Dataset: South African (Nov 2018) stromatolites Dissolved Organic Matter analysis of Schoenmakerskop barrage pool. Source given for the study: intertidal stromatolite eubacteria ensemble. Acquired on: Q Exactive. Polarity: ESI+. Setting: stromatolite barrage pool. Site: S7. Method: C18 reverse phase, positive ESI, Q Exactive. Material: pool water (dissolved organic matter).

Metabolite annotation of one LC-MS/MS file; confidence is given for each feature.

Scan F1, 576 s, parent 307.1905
[81.0700,307] C6H9+,[95.0856,319] C7H11+,[107.0855,314] C8H11+,[109.1012,363] C8H13+,[121.1012,263],[135.0805,280],[191.1430,595] C13H19O+,[215.1432,414] C15H19O+ (C3H8O3 lost),[219.1381,948] C14H19O2+ (C4H8O2 lost),[229.1588,292] C16H21O+ (C2H6O3 lost),[233.1538,408] C15H21O2+ (C3H6O2 lost),[234.1615,467] C15H22O2+•,[289.1804,602] C18H25O3+ (H2O lost),[307.1907,999] C18H27O4+ (precursor)
ID: The ion is C18H27O4+.

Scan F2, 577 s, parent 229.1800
[81.0700,70] C6H9+,[83.0856,71] C6H11+,[95.0855,279] C7H11+,[99.0804,43] C6H11O+,[113.0960,27],[123.0804,355],[127.1116,39],[137.1324,382] C10H17+ (C3H8O3 lost),[139.1117,40],[141.0909,762] C8H13O2+ (C5H12O lost),[151.1481,64] C11H19+ (C2H6O3 lost),[155.1430,999] C10H19O+ (C3H6O2 lost),[169.1586,205] C11H21O+ (C2H4O2 lost),[197.1535,921] C12H21O2+ (CH4O lost)
ID: Ion C13H25O3+, likely [M+H]+ of C13H24O3; structure open.

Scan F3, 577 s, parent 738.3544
[83.0493,392] C5H7O+,[87.0441,192] C4H7O2+,[101.0598,89] C5H9O2+,[155.0703,999] C8H11O3+,[169.0860,208] C9H13O3+,[173.0809,164] C8H13O4+,[191.0914,52] C8H15O5+,[241.1070,110] C12H17O5+,[255.1226,72] C13H19O5+,[259.1176,161] C12H19O6+,[273.1332,62] C13H21O6+,[277.1286,41] C12H21O7+,[345.1544,101] C16H25O8+,[359.1703,51] C17H27O8+
ID: Ion C33H56NO17+, likely [M+NH4]+ of C33H52O17; structure open.

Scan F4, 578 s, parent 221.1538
[85.0284,23] C4H5O2+,[105.0698,23] C8H9+,[119.0854,52] C9H11+,[121.1010,25],[133.1010,124],[145.1010,25],[151.0752,87] C9H11O2+ (C5H10 lost),[161.1323,390] C12H17+ (C2H4O2 lost),[163.1116,23] C11H15O+ (C3H6O lost),[165.0908,23] C10H13O2+ (C4H8 lost),[175.1479,26] C13H19+ (CH2O2 lost),[179.1429,46] C12H19O+ (C2H2O lost),[203.1429,29] C14H19O+ (H2O lost),[221.1535,999] C14H21O2+ (precursor)
ID: The ion is C14H21O2+.

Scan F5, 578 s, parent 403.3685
[81.0700,145] C6H9+,[93.0699,70] C7H9+,[95.0855,143] C7H11+,[107.0855,82] C8H11+,[109.1012,134] C8H13+,[114.0913,713] C6H12NO+,[121.1011,85],[123.1167,63] C9H15+,[131.1179,869] C6H15N2O+,[135.1167,70] C10H15+,[143.1179,38] C7H15N2O+,[149.1324,78] C11H17+,[199.1804,524] C11H23N2O+,[403.3687,999] C26H47N2O+ (precursor)
ID: Ion C26H47N2O+, likely [M+H]+ of C26H46N2O; structure open.
Possible structures for C26H46N2O [M+H]+ (probability): CC(=O)NCCCCN(CC=C(C)C)CC=C(C)CCC=C(C)CCC=C(C)C (in silico) 0.16 | not listed 0.84

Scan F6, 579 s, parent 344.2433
[81.0700,87] C6H9+,[86.0965,999] C5H12N+,[93.0699,53] C7H9+,[95.0855,90] C7H11+,[107.0855,42] C8H11+,[132.1019,163] C6H14NO2+,[149.1325,183] C11H17+,[167.1430,80] C11H19O+,[185.1535,41] C11H21O2+,[194.1538,79] C12H20NO+,[212.1645,45] C12H22NO2+,[230.1751,162] C12H24NO3+,[280.2270,79] C17H30NO2+ (CH2O2 + H2O lost),[298.2376,981] C17H32NO3+ (CH2O2 lost)
ID: Ion C18H34NO5+, likely [M+H]+ of C18H33NO5; structure open.

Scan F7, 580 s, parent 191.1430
[91.0542,108] C7H7+,[93.0698,161] C7H9+ (C6H10O lost),[105.0698,108] C8H9+ (C5H10O lost),[107.0855,401] C8H11+ (C5H8O lost),[119.0855,200] C9H11+ (C4H8O lost),[121.1011,254],[131.0854,166] C10H11+ (C3H8O lost),[133.1010,175],[135.0804,178],[135.1167,500] C10H15+ (C3H4O lost),[145.1011,100],[149.1324,107] C11H17+ (C2H2O lost),[173.1325,214] C13H17+ (H2O lost),[191.1429,999] C13H19O+ (precursor)
ID: The ion is C13H19O+.

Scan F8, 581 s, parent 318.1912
[83.0493,999] C5H7O+,[101.0597,502] C5H9O2+,[183.1015,204] C10H15O3+,[201.1120,96] C10H17O4+,[282.2790,12],[283.1537,16],[300.2903,10],[301.1646,48] C15H25O6+ (NH3 lost),[318.1898,23] C15H28NO6+ (precursor)
ID: The ion is C15H28NO6+.

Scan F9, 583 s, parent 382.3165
[81.0700,266] C6H9+,[95.0855,304] C7H11+,[107.0855,280] C8H11+,[109.1011,574] C8H13+,[115.1117,621] C7H15O+,[117.0910,407] C6H13O2+,[121.1011,285],[133.1009,219],[171.0627,209],[173.1535,999] C10H21O2+,[315.1955,264],[333.2061,225],[347.2220,356],[365.2893,211] C19H41O6+ (NH3 lost)
ID: Ion C19H44NO6+, likely [M+NH4]+ of C19H40O6; structure open.
Possible structures for C19H40O6 [M+NH4]+ (probability): 5,8,11,14-tetramethyl-4,7,10,13,16-pentaoxaicosan-2-ol, CCCCOCC(C)OCC(C)OCC(C)OCC(C)OCC(C)O 0.07 | CCCCOC(C)COC(C)COC(C)COC(C)COC(C)CO 0.04 | not listed 0.89

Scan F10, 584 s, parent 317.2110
[93.0699,251] C7H9+,[95.0855,329] C7H11+,[105.0698,242] C8H9+,[107.0855,315] C8H11+,[109.1012,264] C8H13+,[119.0855,260] C9H11+,[121.1011,289],[135.0803,325],[149.0961,291] C10H13O+,[161.0961,318] C11H13O+,[189.1273,262] C13H17O+,[271.2054,306] C19H27O+ (CH2O2 lost),[299.2004,785] C20H27O2+ (H2O lost),[317.2110,999] C20H29O3+ (precursor)
ID: The ion is C20H29O3+.

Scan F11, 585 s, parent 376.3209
[81.0700,395] C6H9+,[86.0601,66] C4H8NO+,[87.0441,133] C4H7O2+,[93.0699,133] C7H9+,[95.0855,442] C7H11+,[104.0706,613] C4H10NO2+,[107.0855,196] C8H11+,[109.1012,346] C8H13+,[121.1011,216],[123.1167,161] C9H15+,[135.1167,377] C10H15+,[149.1324,270] C11H17+,[172.1331,648] C9H18NO2+,[376.3210,999] C24H42NO2+ (precursor)
ID: Ion C24H42NO2+, likely [M+H]+ of C24H41NO2; structure open.

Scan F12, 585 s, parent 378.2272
[81.0700,52] C6H9+,[93.0699,36],[95.0855,58] C7H11+,[107.0855,31],[120.0807,999] C8H10N+,[146.0600,47] C9H8NO+,[149.1325,85] C11H17+,[166.0863,285] C9H12NO2+,[167.1430,35],[177.1272,23],[314.2114,35],[332.2220,259] C20H30NO3+ (CH2O2 lost),[360.2180,22],[378.2286,52] C21H32NO5+ (precursor)
ID: Ion C21H32NO5+, likely [M+H]+ of C21H31NO5; structure open.

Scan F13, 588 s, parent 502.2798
[80.0496,127],[82.0653,277],[95.0854,59] C7H11+,[97.0648,145] C6H9O+,[109.1013,58] C8H13+,[121.1010,56],[145.1011,51],[397.2374,162] C25H33O4+,[439.2466,55] C27H35O5+ (CH5NO2 lost),[440.2799,179] C27H38NO4+ (CH2O3 lost),[457.2585,589] C27H37O6+ (CH3NO lost),[458.2899,49] C27H40NO5+ (CO2 lost),[484.3076,75],[485.2532,999] C28H37O7+ (NH3 lost)
ID: The ion is C28H40NO7+.

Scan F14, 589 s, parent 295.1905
[81.0700,208] C6H9+,[93.0699,159] C7H9+,[95.0855,264] C7H11+,[99.0440,263] C5H7O2+,[107.0855,210] C8H11+,[109.0647,150] C7H9O+,[109.1012,226] C8H13+,[119.0855,185] C9H11+,[121.1011,198],[133.1012,203],[165.0910,180] C10H13O2+,[203.1432,227] C14H19O+ (C3H8O3 lost),[207.1013,239] C12H15O3+ (C5H12O lost),[263.1642,999] C16H23O3+ (CH4O lost)
ID: Ion C17H27O4+, likely [M+H]+ of C17H26O4; structure open.

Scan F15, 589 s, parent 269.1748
[95.0855,62] C7H11+,[109.1012,177] C8H13+,[125.0960,51] C8H13O+,[135.0803,106],[137.0960,90] C9H13O+,[139.0752,120] C8H11O2+,[149.1324,125] C11H17+,[151.1480,123] C11H19+,[167.1430,85] C11H19O+,[191.1429,71] C13H19O+ (C2H6O3 lost),[193.1586,85] C13H21O+ (C2H4O3 lost),[195.1378,999] C12H19O2+ (C3H6O2 lost),[237.1484,51] C14H21O3+ (CH4O lost),[269.1746,137] C15H25O4+ (precursor)
ID: Ion C15H25O4+, likely [M+H]+ of C15H24O4; structure open.

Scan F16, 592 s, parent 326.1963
[81.0700,287] C6H9+,[95.0855,409] C7H11+,[107.0855,281] C8H11+,[109.1012,450] C8H13+,[119.0856,249] C9H11+,[121.1011,240],[127.1117,257] C8H15O+,[135.0803,283],[165.0910,999] C10H13O2+,[179.1067,301] C11H15O2+,[207.1015,506] C12H15O3+,[227.1633,279] C13H23O3+ (C4H5NO2 lost),[291.1952,573],[309.2053,506]
ID: The ion is C17H28NO5+.

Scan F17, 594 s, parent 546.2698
[107.0857,33],[119.0854,41] C9H11+,[145.1011,33],[159.1167,139] C12H15+,[187.1116,269] C13H15O+,[205.1223,47] C13H17O2+,[231.1016,442] C14H15O3+,[437.2315,60] C27H33O5+,[465.2265,271] C28H33O6+ (CH7NO3 lost),[483.2363,84] C28H35O7+ (CH5NO2 lost),[493.2156,32],[511.2295,145],[529.2429,999] C29H37O9+ (NH3 lost),[546.2684,325] C29H40NO9+ (precursor)
ID: Ion C29H40NO9+, likely [M+NH4]+ of C29H36O9; structure open.

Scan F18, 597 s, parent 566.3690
[95.0491,68] C6H7O+,[95.0855,105] C7H11+,[113.0960,94] C7H13O+,[126.0913,159] C7H12NO+,[156.1019,71] C8H14NO2+,[166.1226,85] C10H16NO+,[262.1803,65] C16H24NO2+,[280.1908,155] C16H26NO3+,[468.3467,82] C30H46NO3+ (CH6O5 lost),[486.3575,163] C30H48NO4+ (CH4O4 lost),[504.3684,154] C30H50NO5+ (CH2O3 lost),[530.3473,112] C31H48NO6+ (2 H2O lost),[548.3580,835] C31H50NO7+ (H2O lost),[566.3688,999] C31H52NO8+ (precursor)
ID: Tentative composition C31H52NO8+.

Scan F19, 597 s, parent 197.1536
[81.0700,82] C6H9+,[83.0493,49] C5H7O+,[83.0856,35],[95.0855,133] C7H11+,[109.1012,75] C8H13+ (C4H8O2 lost),[123.0803,47],[123.1166,37],[127.0754,53] C7H11O2+ (C5H10 lost),[137.1324,77] C10H17+ (C2H4O2 lost),[141.0547,94],[141.0909,999] C8H13O2+ (C4H8 lost),[155.1429,69] C10H19O+ (C2H2O lost),[179.1065,96],[197.1534,990] C12H21O2+ (precursor)
ID: The ion is C12H21O2+.

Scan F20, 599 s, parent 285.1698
[109.0648,140] C7H9O+,[111.0804,337] C7H11O+,[139.0753,174] C8H11O2+,[141.0909,220] C8H13O2+,[151.0754,335] C9H11O2+,[167.1067,999] C10H15O2+,[169.0859,704] C9H13O3+,[179.1430,617] C12H19O+,[197.1535,328] C12H21O2+ (C3H4O3 lost),[207.1379,285] C13H19O2+ (C2H6O3 lost),[211.1328,697] C12H19O3+ (C3H6O2 lost),[225.1484,440] C13H21O3+ (C2H4O2 lost),[253.1433,333] C14H21O4+ (CH4O lost),[267.1589,603] C15H23O4+ (H2O lost)
ID: The ion is C15H25O5+.

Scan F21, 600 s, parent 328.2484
[81.0701,307] C6H9+,[86.0965,999] C5H12N+,[93.0699,59] C7H9+,[95.0855,393] C7H11+,[109.1012,71] C8H13+,[116.0706,238] C5H10NO2+,[121.1012,60],[132.1019,566] C6H14NO2+,[137.1325,242] C10H17+,[155.1431,175] C10H19O+,[275.2003,62] C18H27O2+ (2 H2O + NH3 lost),[282.2427,541] C17H32NO2+ (CH2O2 lost),[310.2382,224] C18H32NO3+ (H2O lost),[328.2471,198] C18H34NO4+ (precursor)
ID: Ion C18H34NO4+, likely [M+H]+ of C18H33NO4; structure open.

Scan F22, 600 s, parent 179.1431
[85.0649,91] C5H9O+ (C7H10 lost),[95.0491,99] C6H7O+ (C6H12 lost),[95.0855,66] C7H11+ (C5H8O lost),[105.0699,71] C8H9+ (C4H10O lost),[107.0855,126] C8H11+ (C4H8O lost),[109.0648,127] C7H9O+ (C5H10 lost),[109.1012,310] C8H13+ (C4H6O lost),[119.0855,95] C9H11+ (C3H8O lost),[121.1011,416],[123.0803,80],[133.1011,42],[137.1324,44] C10H17+ (C2H2O lost),[161.1325,328] C12H17+ (H2O lost),[179.1429,999] C12H19O+ (precursor)
ID: The ion is C12H19O+.

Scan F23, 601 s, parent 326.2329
[81.0700,111] C6H9+,[95.0856,122] C7H11+,[128.0706,57] C6H10NO2+,[130.0863,999] C6H12NO2+,[137.1324,67] C10H17+,[155.1430,45] C10H19O+,[230.1620,31],[248.2014,39],[266.2115,222] C16H28NO2+ (C2H4O2 lost),[276.1679,41],[280.1991,63],[294.2073,41] C17H28NO3+ (CH4O lost),[308.2224,146] C18H30NO3+ (H2O lost),[326.2334,385] C18H32NO4+ (precursor)
ID: The ion is C18H32NO4+.

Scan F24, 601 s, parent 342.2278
[107.0855,82] C8H11+,[149.0961,376] C10H13O+,[165.0910,94] C10H13O2+,[191.1066,206],[201.1637,194] C15H21+,[219.1016,104],[229.1588,515] C16H21O+,[247.1694,348] C16H23O2+ (C2H9NO3 lost),[257.1537,242] C17H21O2+ (CH11NO3 lost),[275.1642,956] C17H23O3+ (CH9NO2 lost),[279.1955,999] C17H27O3+ (CH5NO2 lost),[293.1747,569] C17H25O4+ (CH7NO lost),[311.1853,263] C17H27O5+ (CH5N lost),[325.2010,451] C18H29O5+ (NH3 lost)
ID: Ion C18H32NO5+, likely [M+NH4]+ of C18H28O5; structure open.

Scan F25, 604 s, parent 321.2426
[81.0700,84] C6H9+,[95.0855,90] C7H11+,[97.0284,122] C5H5O2+,[107.0855,72] C8H11+,[109.0648,98] C7H9O+,[121.1011,71],[147.1167,76] C11H15+,[165.1274,81] C11H17O+,[191.1429,223] C13H19O+,[219.1380,999] C14H19O2+,[265.1084,223],[289.1801,86],[289.2163,187] C19H29O2+ (CH4O lost),[321.2423,232] C20H33O3+ (precursor)
ID: The ion is C20H33O3+.

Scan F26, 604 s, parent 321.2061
[81.0700,69] C6H9+,[95.0855,80] C7H11+,[97.0284,127] C5H5O2+,[107.0855,65] C8H11+,[109.1011,67] C8H13+,[121.1011,61],[191.1429,235] C13H19O+,[205.1222,65] C13H17O2+,[219.1380,999] C14H19O2+,[265.1083,206],[289.1797,96] C18H25O3+ (CH4O lost),[289.2160,81],[303.2316,66],[321.2058,533] C19H29O4+ (precursor)
ID: Ion C19H29O4+, likely [M+H]+ of C19H28O4; structure open.

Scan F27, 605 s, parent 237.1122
[111.0439,370] C6H7O2+,[111.0803,118] C7H11O+,[125.0232,87] C6H5O3+,[125.0596,124] C7H9O2+,[135.0440,81] C8H7O2+,[153.0545,447] C8H9O3+ (C5H8O lost),[163.0388,121] C9H7O3+ (C4H10O lost),[181.0493,701] C9H9O4+ (C4H8 lost),[181.1221,113] C11H17O2+ (C2O2 lost),[191.1064,230] C12H15O2+ (CH2O2 lost),[195.1013,167] C11H15O3+ (C2H2O lost),[209.1170,999] C12H17O3+ (CO lost),[219.1015,141] C13H15O3+ (H2O lost),[237.1119,663] C13H17O4+ (precursor)
ID: The ion is C13H17O4+.

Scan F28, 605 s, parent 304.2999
[81.0701,8],[91.0542,441] C7H7+,[95.0855,11],[105.0696,6],[107.0853,6],[109.1012,7],[119.0854,6],[121.1011,6],[147.1167,10],[187.1478,10],[212.2372,245] C14H30N+ (C7H8 lost),[286.2227,9],[304.2998,999] C21H38N+ (precursor)
ID: The ion is C21H38N+.

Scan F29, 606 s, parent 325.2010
[111.0439,67] C6H7O2+,[115.0388,39],[153.0544,100] C8H9O3+,[163.1115,19],[181.0493,63] C9H9O4+,[181.1219,31],[191.1064,61] C12H15O2+,[209.1169,999] C12H17O3+,[219.1013,29],[237.1118,838] C13H17O4+ (C5H12O lost),[251.1273,26],[269.1379,173] C14H21O5+ (C4H8 lost),[293.1743,64] C17H25O4+ (CH4O lost),[325.2006,38] C18H29O5+ (precursor)
ID: Ion C18H29O5+, likely [M+H]+ of C18H28O5; structure open.

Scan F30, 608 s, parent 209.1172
[81.0700,265] C6H9+,[85.0285,386] C4H5O2+,[93.0699,271] C7H9+,[95.0491,447] C6H7O+,[107.0855,350] C8H11+,[109.1012,416] C8H13+,[111.0440,524] C6H7O2+ (C6H10O lost),[135.0803,948],[135.1166,244] C10H15+ (C2H2O3 lost),[149.0962,267] C10H13O+ (C2H4O2 lost),[153.0547,322] C8H9O3+ (C4H8 lost),[181.1221,269] C11H17O2+ (CO lost),[191.1066,305] C12H15O2+ (H2O lost),[209.1171,999] C12H17O3+ (precursor)
ID: The ion is C12H17O3+. Possibly an in-source product of F27.
